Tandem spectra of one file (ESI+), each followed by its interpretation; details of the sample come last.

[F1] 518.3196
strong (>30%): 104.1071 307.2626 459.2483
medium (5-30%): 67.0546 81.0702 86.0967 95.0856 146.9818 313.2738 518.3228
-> C24H50NO7P, [M+Na]+: LPC 16:0 or an isomer (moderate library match). The spectrum gives chain length, not branching or attachment site. Retention 474 s.

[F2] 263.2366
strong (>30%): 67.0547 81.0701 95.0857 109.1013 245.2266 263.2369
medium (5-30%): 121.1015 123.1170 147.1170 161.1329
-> Peaks explained: 245.2266 C18H29+, 121.1015 C9H13+, 109.1013 C8H13+, 95.0857 C7H11+, 81.0701 C6H9+, 67.0547 C5H7+. The ion is C18H31O+. Likely class: Fatty Acyls. Retention 475 s.

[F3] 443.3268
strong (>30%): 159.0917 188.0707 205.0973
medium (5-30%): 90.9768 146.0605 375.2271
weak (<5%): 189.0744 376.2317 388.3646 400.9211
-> Neutral formula C27H42N2O3 ([M+H]+); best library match C16:0 N-Acyl Tryptophan, SMILES CCCCCCCCCCCCCCCC(=O)NC(Cc1c[nH]c2ccccc12)C(=O)O. Branching and double-bond position are not determined by this spectrum. Compound class: Carboxylic acids and derivatives. Retention 476 s.

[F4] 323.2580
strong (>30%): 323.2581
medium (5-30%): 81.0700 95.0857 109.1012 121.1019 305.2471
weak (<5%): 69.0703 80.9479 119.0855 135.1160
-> The ion is C20H35O3+. Retention 480 s.

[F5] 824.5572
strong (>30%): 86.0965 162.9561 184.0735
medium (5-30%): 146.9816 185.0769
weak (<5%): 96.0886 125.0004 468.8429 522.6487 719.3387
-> Unassigned. Retention 488 s.
